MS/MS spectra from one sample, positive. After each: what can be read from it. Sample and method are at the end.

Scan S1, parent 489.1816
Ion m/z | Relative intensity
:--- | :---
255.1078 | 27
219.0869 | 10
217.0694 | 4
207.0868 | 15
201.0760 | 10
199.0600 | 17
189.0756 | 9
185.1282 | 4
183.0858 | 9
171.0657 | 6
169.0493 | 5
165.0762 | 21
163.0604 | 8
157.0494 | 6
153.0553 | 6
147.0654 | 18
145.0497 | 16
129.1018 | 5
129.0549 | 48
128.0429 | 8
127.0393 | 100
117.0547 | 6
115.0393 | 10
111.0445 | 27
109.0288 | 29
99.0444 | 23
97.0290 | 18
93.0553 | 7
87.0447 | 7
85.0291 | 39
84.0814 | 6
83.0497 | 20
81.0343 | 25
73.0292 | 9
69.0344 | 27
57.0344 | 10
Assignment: Composition C18H33O15+; not identified further. Estimated probability 1.00. RT 0.4 min.
Peak assignments: 255.1078: C9H19O8+; 219.0869: C9H15O6+; 207.0868: C8H15O6+; 201.0760: C9H13O5+; 199.0600: C9H11O5+; 189.0756: C8H13O5+; 183.0858: C6H15O6+; 171.0657: C8H11O4+; 169.0493: C8H9O4+; 165.0762: C6H13O5+; 163.0604: C6H11O5+; 157.0494: C7H9O4+; 153.0553: C8H9O3+; 147.0654: C6H11O4+; 145.0497: C6H9O4+; 129.0549: C6H9O3+; 127.0393: C6H7O3+; 117.0547: C5H9O3+; 115.0393: C5H7O3+; 111.0445: C6H7O2+; 109.0288: C6H5O2+; 99.0444: C5H7O2+; 97.0290: C5H5O2+; 93.0553: C3H9O3+; 87.0447: C4H7O2+; 85.0291: C4H5O2+; 83.0497: C5H7O+; 81.0343: C5H5O+; 73.0292: C3H5O2+; 69.0344: C4H5O+; 57.0344: C3H5O+

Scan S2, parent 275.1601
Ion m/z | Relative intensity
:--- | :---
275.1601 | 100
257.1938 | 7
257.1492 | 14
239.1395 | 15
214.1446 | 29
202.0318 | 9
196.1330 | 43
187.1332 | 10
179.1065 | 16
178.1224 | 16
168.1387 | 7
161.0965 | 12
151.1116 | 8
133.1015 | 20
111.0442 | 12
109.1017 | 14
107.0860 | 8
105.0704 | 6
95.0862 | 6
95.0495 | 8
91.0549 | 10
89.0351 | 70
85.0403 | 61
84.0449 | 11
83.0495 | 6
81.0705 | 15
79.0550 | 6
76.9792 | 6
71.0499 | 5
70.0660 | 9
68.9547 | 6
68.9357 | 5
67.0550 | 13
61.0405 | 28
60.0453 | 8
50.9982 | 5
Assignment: Ion formula probably C12H23N2O5+. Estimated probability 0.79. RT 2.3 min.
Peak assignments: 275.1601: C12H23N2O5+ precursor; 257.1492: C12H21N2O4+ (H2O lost); 239.1395: C12H19N2O3+ (2 H2O lost); 214.1446: C11H20NO3+ (CH3NO2 lost); 196.1330: C11H18NO2+ (CH5NO3 lost); 187.1332: C10H19O3+ (C2H4N2O2 lost); 179.1065: C11H15O2+ (CH8N2O3 lost); 178.1224: C11H16NO+ (CH7NO4 lost); 168.1387: C10H18NO+ (C2H5NO4 lost); 161.0965: C11H13O+ (CH10N2O4 lost); 151.1116: C10H15O+ (C2H8N2O4 lost); 133.1015: C10H13+ (C2H10N2O5 lost); 111.0442: C6H7O2+ (C6H16N2O3 lost); 109.1017: C8H13+ (C4H10N2O5 lost); 107.0860: C8H11+ (C4H12N2O5 lost); 105.0704: C8H9+ (C4H14N2O5 lost); 95.0862: C7H11+ (C5H12N2O5 lost); 95.0495: C6H7O+ (C6H16N2O4 lost); 91.0549: C7H7+ (C5H16N2O5 lost); 89.0351: C2H5N2O2+ (C10H18O3 lost); 85.0403: C3H5N2O+ (C9H18O4 lost); 84.0449: C4H6NO+ (C8H17NO4 lost); 83.0495: C5H7O+ (C7H16N2O4 lost); 81.0705: C6H9+ (C6H14N2O5 lost); 79.0550: C6H7+ (C6H16N2O5 lost); 71.0499: C4H7O+; 70.0660: C4H8N+; 67.0550: C5H7+; 60.0453: C2H6NO+

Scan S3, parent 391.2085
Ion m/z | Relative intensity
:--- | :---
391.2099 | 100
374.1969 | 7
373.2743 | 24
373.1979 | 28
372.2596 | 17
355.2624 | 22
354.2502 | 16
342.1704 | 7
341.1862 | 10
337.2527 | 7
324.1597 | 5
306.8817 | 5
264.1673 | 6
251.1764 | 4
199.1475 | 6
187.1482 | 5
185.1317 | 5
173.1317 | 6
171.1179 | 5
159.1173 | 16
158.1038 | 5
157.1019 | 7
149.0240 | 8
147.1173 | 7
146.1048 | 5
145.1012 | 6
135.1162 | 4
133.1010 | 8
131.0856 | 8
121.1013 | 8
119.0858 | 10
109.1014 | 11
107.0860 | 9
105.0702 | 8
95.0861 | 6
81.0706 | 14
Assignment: Likely formula C20H32O6 ([M+Na]+, ion C20H32NaO6+). Estimated probability 0.92. RT 4.0 min.
Peak assignments: 391.2099: C20H32NaO6+ precursor; 373.1979: C20H30NaO5+ (H2O lost); 187.1482: C14H19+; 171.1179: C13H15+; 159.1173: C12H15+; 157.1019: C12H13+; 149.0240: C8H5O3+; 147.1173: C11H15+; 145.1012: C11H13+; 135.1162: C10H15+; 133.1010: C10H13+; 131.0856: C10H11+; 121.1013: C9H13+; 119.0858: C9H11+; 109.1014: C8H13+; 107.0860: C8H11+; 105.0702: C8H9+; 95.0861: C7H11+; 81.0706: C6H9+

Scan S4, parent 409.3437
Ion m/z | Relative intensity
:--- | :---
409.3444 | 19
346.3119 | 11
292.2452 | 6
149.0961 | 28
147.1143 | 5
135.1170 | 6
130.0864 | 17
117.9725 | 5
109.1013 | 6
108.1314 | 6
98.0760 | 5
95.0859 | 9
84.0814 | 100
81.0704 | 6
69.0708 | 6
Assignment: Likely formula C24H44N2O3 ([M+H]+, ion C24H45N2O3+). Estimated probability 0.94. RT 5.9 min.
Peak assignments: 409.3444: C24H45N2O3+ precursor; 346.3119: C23H40NO+ (CH5NO2 lost); 149.0961: C10H13O+; 135.1170: C10H15+; 130.0864: C6H12NO2+; 109.1013: C8H13+; 95.0859: C7H11+; 84.0814: C5H10N+; 81.0704: C6H9+; 69.0708: C5H9+

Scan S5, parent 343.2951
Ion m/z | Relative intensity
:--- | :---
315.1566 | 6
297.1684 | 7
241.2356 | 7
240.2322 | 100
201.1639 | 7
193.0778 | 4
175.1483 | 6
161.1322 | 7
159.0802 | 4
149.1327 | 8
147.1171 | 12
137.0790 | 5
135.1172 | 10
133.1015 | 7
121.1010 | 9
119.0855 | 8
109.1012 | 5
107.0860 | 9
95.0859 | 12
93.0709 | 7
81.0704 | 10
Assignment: Composition C19H39N2O3+; not identified further. Likely class: Carboxylic acids and derivatives. Estimated probability 1.00. RT 4.9 min.
Peak assignments: 240.2322: C15H30NO+ (C4H9NO2 lost); 175.1483: C13H19+ (C6H20N2O3 lost); 161.1322: C12H17+ (C7H22N2O3 lost); 159.0802: C11H11O+ (C8H28N2O2 lost); 149.1327: C11H17+ (C8H22N2O3 lost); 147.1171: C11H15+ (C8H24N2O3 lost); 135.1172: C10H15+; 133.1015: C10H13+; 121.1010: C9H13+; 119.0855: C9H11+; 109.1012: C8H13+; 107.0860: C8H11+; 95.0859: C7H11+; 93.0709: C7H9+; 81.0704: C6H9+

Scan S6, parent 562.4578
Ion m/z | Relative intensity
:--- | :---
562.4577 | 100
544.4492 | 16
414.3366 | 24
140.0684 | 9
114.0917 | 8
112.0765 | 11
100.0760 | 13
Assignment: Likely formula C33H59N3O4 ([M+H]+, ion C33H60N3O4+). Estimated probability 0.94. RT 4.6 min.
Peak assignments: 562.4577: C33H60N3O4+ precursor; 544.4492: C33H58N3O3+ (H2O lost); 414.3366: C27H44NO2+ (C6H16N2O2 lost); 114.0917: C6H12NO+; 112.0765: C6H10NO+; 100.0760: C5H10NO+
Structure candidates for C33H59N3O4 [M+H]+, most likely first: CC(=O)NCCCCNCCCNC(=O)CCC(C)C1CCC2C3CCC4CC(O)CCC4(C)C3CC(O)C12C: 30%; CC(=O)NCCCCNCCCNC(=O)CCC(C)C1CCC2C3CC(O)C4CC(O)CCC4(C)C3CCC12C: 13%; N-acetyl-spermidine-CDCA, CC(=O)NCCCCNCCCNC(=O)CCC(C)C1CCC2C3C(O)CC4CC(O)CCC4(C)C3CCC12C: 12%; something else: 45%

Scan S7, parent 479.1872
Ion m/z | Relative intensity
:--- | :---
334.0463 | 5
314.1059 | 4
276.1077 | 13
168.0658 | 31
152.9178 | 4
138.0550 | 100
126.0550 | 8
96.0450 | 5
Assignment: Composition C19H31N2O12+; not identified further. Estimated probability 0.99. RT 2.4 min.
Peak assignments: 276.1077: C11H18NO7+; 168.0658: C8H10NO3+; 138.0550: C7H8NO2+; 126.0550: C6H8NO2+; 96.0450: C5H6NO+
Structure candidates for C19H32N2O13 [M+H-H2O]+, most likely first: beta-MurNAc-(1->4)-GlcpNAc, CC(=O)NC1C(O)OC(CO)C(OC2OC(CO)C(O)C(OC(C)C(=O)O)C2NC(C)=O)C1O: 12%; (NAG)(NAM)-None, CC(=O)NC1C(OC2C(CO)OC(O)C(NC(C)=O)C2OC(C)C(=O)O)OC(CO)C(O)C1O: 10%; something else: 78%

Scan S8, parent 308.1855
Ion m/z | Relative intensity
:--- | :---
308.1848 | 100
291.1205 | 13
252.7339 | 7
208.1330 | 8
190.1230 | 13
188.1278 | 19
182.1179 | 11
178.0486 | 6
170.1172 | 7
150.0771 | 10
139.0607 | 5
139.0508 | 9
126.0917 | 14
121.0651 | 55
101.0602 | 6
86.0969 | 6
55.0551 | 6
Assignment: Composition C17H26NO4+; not identified further. Estimated probability 0.98. RT 2.6 min.
Peak assignments: 308.1848: C17H26NO4+ precursor; 208.1330: C12H18NO2+ (C5H8O2 lost); 190.1230: C12H16NO+ (C5H10O3 lost); 188.1278: C9H18NO3+ (C8H8O lost); 182.1179: C10H16NO2+ (C7H10O2 lost); 170.1172: C9H16NO2+ (C8H10O2 lost); 150.0771: C5H12NO4+ (C12H14 lost); 126.0917: C7H12NO+ (C10H14O3 lost); 121.0651: C8H9O+ (C9H17NO3 lost); 101.0602: C5H9O2+; 86.0969: C5H12N+; 55.0551: C4H7+

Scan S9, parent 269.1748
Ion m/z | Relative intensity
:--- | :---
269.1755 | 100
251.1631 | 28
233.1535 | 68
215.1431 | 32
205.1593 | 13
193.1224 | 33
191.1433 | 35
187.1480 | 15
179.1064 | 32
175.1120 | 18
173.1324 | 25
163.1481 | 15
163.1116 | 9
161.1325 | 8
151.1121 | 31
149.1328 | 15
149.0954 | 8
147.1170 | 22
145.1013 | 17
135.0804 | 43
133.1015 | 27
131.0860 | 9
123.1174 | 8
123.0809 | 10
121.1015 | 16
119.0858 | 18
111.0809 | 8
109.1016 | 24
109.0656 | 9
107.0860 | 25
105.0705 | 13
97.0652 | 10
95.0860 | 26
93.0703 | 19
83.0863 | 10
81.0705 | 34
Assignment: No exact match. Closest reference: Dihydroartemisinin, CC1CCC2C(C)C(O)OC3OC4(C)CCC1C32OO4 ([M+H-H2O]+ 267.1591), shifted by +2.0157 (+H2). That gives C15H25O4+. Treat the relationship as a lead only. RT 2.3 min.
Peak assignments: 269.1755: C15H25O4+ precursor; 233.1535: C15H21O2+ (2 H2O lost); 215.1431: C15H19O+ (3 H2O lost); 205.1593: C14H21O+ (CH2O2 + H2O lost); 193.1224: C12H17O2+ (C3H8O2 lost); 191.1433: C13H19O+ (C2H6O3 lost); 187.1480: C14H19+ (CH6O4 lost); 175.1120: C12H15O+ (C3H10O3 lost); 173.1324: C13H17+ (C2H8O4 lost); 163.1481: C12H19+ (C3H6O4 lost); 163.1116: C11H15O+ (C4H10O3 lost); 161.1325: C12H17+ (C3H8O4 lost); 151.1121: C10H15O+ (C5H10O3 lost); 149.1328: C11H17+ (C4H8O4 lost); 149.0954: C10H13O+ (C5H12O3 lost); 147.1170: C11H15+ (C4H10O4 lost); 145.1013: C11H13+ (C4H12O4 lost); 135.0804: C9H11O+ (C6H14O3 lost); 133.1015: C10H13+ (C5H12O4 lost); 131.0860: C10H11+ (C5H14O4 lost); 123.1174: C9H15+ (C6H10O4 lost); 123.0809: C8H11O+ (C7H14O3 lost); 121.1015: C9H13+ (C6H12O4 lost); 119.0858: C9H11+ (C6H14O4 lost); 111.0809: C7H11O+ (C8H14O3 lost); 109.1016: C8H13+ (C7H12O4 lost); 109.0656: C7H9O+ (C8H16O3 lost); 107.0860: C8H11+ (C7H14O4 lost); 105.0705: C8H9+ (C7H16O4 lost); 97.0652: C6H9O+ (C9H16O3 lost); 95.0860: C7H11+ (C8H14O4 lost); 93.0703: C7H9+ (C8H16O4 lost); 83.0863: C6H11+ (C9H14O4 lost); 81.0705: C6H9+ (C9H16O4 lost)

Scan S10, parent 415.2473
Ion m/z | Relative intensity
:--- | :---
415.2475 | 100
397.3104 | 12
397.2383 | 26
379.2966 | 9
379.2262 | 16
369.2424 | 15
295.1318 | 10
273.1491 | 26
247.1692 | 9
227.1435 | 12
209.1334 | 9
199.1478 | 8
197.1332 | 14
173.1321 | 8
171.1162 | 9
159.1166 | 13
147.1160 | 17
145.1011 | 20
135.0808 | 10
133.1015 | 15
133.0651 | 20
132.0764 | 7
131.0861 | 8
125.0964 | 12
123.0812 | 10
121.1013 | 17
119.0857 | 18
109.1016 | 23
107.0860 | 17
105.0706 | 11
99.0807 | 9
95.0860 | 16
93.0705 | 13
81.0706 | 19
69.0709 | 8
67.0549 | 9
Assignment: Composition C25H35O5+; not identified further. Estimated probability 0.98. RT 3.7 min.
Peak assignments: 415.2475: C25H35O5+ precursor; 397.2383: C25H33O4+ (H2O lost); 379.2262: C25H31O3+ (2 H2O lost); 369.2424: C24H33O3+ (CH2O2 lost); 273.1491: C17H21O3+ (C8H14O2 lost); 247.1692: C16H23O2+ (C9H12O3 lost); 227.1435: C16H19O+ (C9H16O4 lost); 209.1334: C16H17+; 199.1478: C15H19+; 197.1332: C15H17+; 173.1321: C13H17+; 171.1162: C13H15+; 159.1166: C12H15+; 145.1011: C11H13+; 135.0808: C9H11O+; 133.1015: C10H13+; 133.0651: C9H9O+; 131.0861: C10H11+; 125.0964: C8H13O+; 123.0812: C8H11O+; 121.1013: C9H13+; 119.0857: C9H11+; 109.1016: C8H13+; 107.0860: C8H11+; 105.0706: C8H9+; 99.0807: C6H11O+; 95.0860: C7H11+; 93.0705: C7H9+; 81.0706: C6H9+; 69.0709: C5H9+; 67.0549: C5H7+

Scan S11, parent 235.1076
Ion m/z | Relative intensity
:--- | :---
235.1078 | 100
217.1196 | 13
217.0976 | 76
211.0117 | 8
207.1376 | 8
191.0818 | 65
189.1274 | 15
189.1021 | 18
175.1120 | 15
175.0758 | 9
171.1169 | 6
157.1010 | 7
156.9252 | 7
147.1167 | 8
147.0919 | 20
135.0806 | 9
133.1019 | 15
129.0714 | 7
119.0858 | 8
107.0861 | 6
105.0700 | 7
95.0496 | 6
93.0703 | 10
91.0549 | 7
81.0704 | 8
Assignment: Likely formula C12H14N2O3 ([M+H]+, ion C12H15N2O3+). Estimated probability 0.95. RT 2.9 min.
Peak assignments: 235.1078: C12H15N2O3+ precursor; 217.0976: C12H13N2O2+ (H2O lost); 191.0818: C10H11N2O2+ (C2H4O lost); 189.1021: C11H13N2O+ (CH2O2 lost); 175.0758: C11H11O2+ (CH4N2O lost); 147.1167: C11H15+ (CN2O3 lost); 147.0919: C9H11N2+ (C3H4O3 lost); 135.0806: C9H11O+ (C3H4N2O2 lost); 133.1019: C10H13+ (C2H2N2O3 lost); 119.0858: C9H11+ (C3H4N2O3 lost); 107.0861: C8H11+ (C4H4N2O3 lost); 105.0700: C8H9+ (C4H6N2O3 lost); 95.0496: C6H7O+ (C6H8N2O2 lost); 93.0703: C7H9+ (C5H6N2O3 lost); 91.0549: C7H7+ (C5H8N2O3 lost); 81.0704: C6H9+ (C6H6N2O3 lost)
Structure candidates for C12H14N2O3 [M+H]+, most likely first: 4-(2-hydroxyethyl)-6,7-dimethyl-1H-quinoxaline-2,3-dione, Cc1cc2[nH]c(=O)c(=O)n(CCO)c2cc1C: 29%; something else: 71%

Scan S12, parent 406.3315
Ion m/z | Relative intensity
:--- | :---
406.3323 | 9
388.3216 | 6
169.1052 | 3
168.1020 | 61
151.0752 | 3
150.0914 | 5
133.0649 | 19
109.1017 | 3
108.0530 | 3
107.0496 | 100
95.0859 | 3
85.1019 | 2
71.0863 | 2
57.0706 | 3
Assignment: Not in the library, but it fragments like 3-hydroxyoctadecanoyl 3-methoxytyramine (CCCCCCCCCCCCCCCC(O)CC(=O)NCCc1ccc(O)c(OC)c1) offset by -44.0262 = -C2H4O. Ion C25H44NO3+, neutral C25H43NO3. Treat the relationship as a lead only. RT 7.3 min.
Peak assignments: 406.3323: C25H44NO3+ precursor; 388.3216: C25H42NO2+ (H2O lost); 168.1020: C9H14NO2+; 151.0752: C9H11O2+; 109.1017: C8H13+; 107.0496: C7H7O+; 95.0859: C7H11+; 85.1019: C6H13+; 71.0863: C5H11+; 57.0706: C4H9+

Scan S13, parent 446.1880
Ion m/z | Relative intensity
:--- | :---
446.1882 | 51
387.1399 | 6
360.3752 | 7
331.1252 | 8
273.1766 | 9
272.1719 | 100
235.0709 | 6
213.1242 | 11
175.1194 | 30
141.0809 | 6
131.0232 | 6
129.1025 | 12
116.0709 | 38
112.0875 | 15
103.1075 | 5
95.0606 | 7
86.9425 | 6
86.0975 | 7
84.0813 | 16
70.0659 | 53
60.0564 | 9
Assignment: Likely formula C17H27N5O9 ([M+H]+, ion C17H28N5O9+). Estimated probability 0.93. RT 0.5 min.
Peak assignments: 446.1882: C17H28N5O9+ precursor; 387.1399: C16H23N2O9+ (CH5N3 lost); 331.1252: C12H19N4O7+ (C5H9NO2 lost); 272.1719: C11H22N5O3+ (C6H6O6 lost); 235.0709: C11H11N2O4+; 213.1242: C10H17N2O3+; 175.1194: C6H15N4O2+; 129.1025: C6H13N2O+; 116.0709: C5H10NO2+; 112.0875: C5H10N3+; 95.0606: C5H7N2+; 86.0975: C5H12N+; 84.0813: C5H10N+; 70.0659: C4H8N+

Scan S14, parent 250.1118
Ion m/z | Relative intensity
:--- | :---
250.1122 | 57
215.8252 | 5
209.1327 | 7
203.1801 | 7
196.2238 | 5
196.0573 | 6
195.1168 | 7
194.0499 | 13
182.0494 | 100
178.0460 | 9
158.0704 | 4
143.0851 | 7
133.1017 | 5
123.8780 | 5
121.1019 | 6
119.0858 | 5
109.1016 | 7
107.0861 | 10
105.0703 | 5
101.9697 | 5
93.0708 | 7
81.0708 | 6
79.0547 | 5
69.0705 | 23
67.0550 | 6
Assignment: Likely formula C11H15N5S ([M+H]+, ion C11H16N5S+). Estimated probability 0.91. RT 4.2 min.
Peak assignments: 250.1122: C11H16N5S+ precursor; 194.0499: C7H8N5S+ (C4H8 lost); 182.0494: C6H8N5S+ (C5H8 lost); 109.1016: C8H13+ (C3H3N5S lost); 107.0861: C8H11+ (C3H5N5S lost); 105.0703: C8H9+ (C3H7N5S lost); 93.0708: C7H9+ (C4H7N5S lost); 81.0708: C6H9+ (C5H7N5S lost); 79.0547: C6H7+ (C5H9N5S lost); 69.0705: C5H9+ (C6H7N5S lost); 67.0550: C5H7+ (C6H9N5S lost)
Structure candidates for C11H15N5S [M+H]+, most likely first: N-(3-methylbut-2-enyl)-2-methylsulfanyl-7H-purin-6-amine, CSc1nc(NCC=C(C)C)c2[nH]cnc2n1: 52%; something else: 48%

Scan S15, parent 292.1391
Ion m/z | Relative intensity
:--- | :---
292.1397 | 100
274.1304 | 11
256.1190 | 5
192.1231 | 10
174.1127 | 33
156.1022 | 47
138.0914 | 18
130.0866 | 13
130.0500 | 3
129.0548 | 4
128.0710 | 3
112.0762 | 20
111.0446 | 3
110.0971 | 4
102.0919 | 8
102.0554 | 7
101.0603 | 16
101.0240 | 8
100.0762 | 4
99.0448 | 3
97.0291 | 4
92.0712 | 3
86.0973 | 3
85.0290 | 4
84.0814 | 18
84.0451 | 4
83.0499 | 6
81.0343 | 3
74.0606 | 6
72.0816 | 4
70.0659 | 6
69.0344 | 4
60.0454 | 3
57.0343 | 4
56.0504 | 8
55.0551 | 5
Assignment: Composition C12H22NO7+; not identified further. Estimated probability 0.99. RT 0.4 min.
Peak assignments: 292.1397: C12H22NO7+ precursor; 256.1190: C12H18NO5+ (2 H2O lost); 192.1231: C8H18NO4+ (C4H4O3 lost); 174.1127: C8H16NO3+ (C4H6O4 lost); 156.1022: C8H14NO2+ (C4H8O5 lost); 138.0914: C8H12NO+ (C4H10O6 lost); 130.0866: C6H12NO2+ (C6H10O5 lost); 130.0500: C5H8NO3+ (C7H14O4 lost); 129.0548: C6H9O3+ (C6H13NO4 lost); 128.0710: C6H10NO2+ (C6H12O5 lost); 112.0762: C6H10NO+ (C6H12O6 lost); 111.0446: C6H7O2+ (C6H15NO5 lost); 110.0971: C7H12N+ (C5H10O7 lost); 102.0919: C5H12NO+ (C7H10O6 lost); 102.0554: C4H8NO2+ (C8H14O5 lost); 101.0603: C5H9O2+ (C7H13NO5 lost); 101.0240: C4H5O3+ (C8H17NO4 lost); 100.0762: C5H10NO+ (C7H12O6 lost); 99.0448: C5H7O2+ (C7H15NO5 lost); 97.0291: C5H5O2+ (C7H17NO5 lost); 92.0712: C3H10NO2+; 86.0973: C5H12N+; 85.0290: C4H5O2+; 84.0814: C5H10N+; 84.0451: C4H6NO+; 83.0499: C5H7O+; 81.0343: C5H5O+; 74.0606: C3H8NO+; 72.0816: C4H10N+; 70.0659: C4H8N+; 69.0344: C4H5O+; 60.0454: C2H6NO+; 57.0343: C3H5O+; 56.0504: C3H6N+; 55.0551: C4H7+

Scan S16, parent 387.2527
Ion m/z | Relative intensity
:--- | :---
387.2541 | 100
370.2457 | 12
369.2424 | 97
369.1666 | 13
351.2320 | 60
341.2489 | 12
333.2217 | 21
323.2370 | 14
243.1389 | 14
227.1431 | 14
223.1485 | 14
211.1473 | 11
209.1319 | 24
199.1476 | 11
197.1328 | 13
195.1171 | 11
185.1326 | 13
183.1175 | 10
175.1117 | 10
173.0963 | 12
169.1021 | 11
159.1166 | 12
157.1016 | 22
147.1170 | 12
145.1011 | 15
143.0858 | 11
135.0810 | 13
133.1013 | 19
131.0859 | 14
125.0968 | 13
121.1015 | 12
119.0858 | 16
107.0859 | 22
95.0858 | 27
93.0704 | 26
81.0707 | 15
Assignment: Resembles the [M+H-H2O]+ spectrum of Gitoxigenin (CC12CCC(O)CC1CCC1C2CCC2(C)C(C3=CC(=O)OC3)C(O)CC12O, m/z 373.2373); the precursor differs by +CH2. Ion formula C24H35O4+. The scaffold is a hypothesis. RT 4.0 min.
Peak assignments: 387.2541: C24H35O4+ precursor; 369.2424: C24H33O3+ (H2O lost); 351.2320: C24H31O2+ (2 H2O lost); 333.2217: C24H29O+ (3 H2O lost); 323.2370: C23H31O+ (CH2O2 + H2O lost); 223.1485: C17H19+ (C7H16O4 lost); 209.1319: C16H17+ (C8H18O4 lost); 199.1476: C15H19+ (C9H16O4 lost); 197.1328: C15H17+ (C9H18O4 lost); 195.1171: C15H15+ (C9H20O4 lost); 185.1326: C14H17+; 183.1175: C14H15+; 169.1021: C13H13+; 159.1166: C12H15+; 157.1016: C12H13+; 147.1170: C11H15+; 145.1011: C11H13+; 143.0858: C11H11+; 135.0810: C9H11O+; 133.1013: C10H13+; 131.0859: C10H11+; 121.1015: C9H13+; 119.0858: C9H11+; 107.0859: C8H11+; 95.0858: C7H11+; 93.0704: C7H9+; 81.0707: C6H9+

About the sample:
Species: Rattus norvegicus
Acquired on: Q Exactive
Treatment: prebiotic diet (GOS and polydextrose)
Material: feces
Strain: Sprague Dawley
Extract: methanol-water methanol-water (1:1)
Latitude and longitude as deposited: 42.06 N, 87.67 W
Method: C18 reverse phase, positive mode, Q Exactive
Time: time point 2
Dataset: ONR Primary - Stool and Plasma
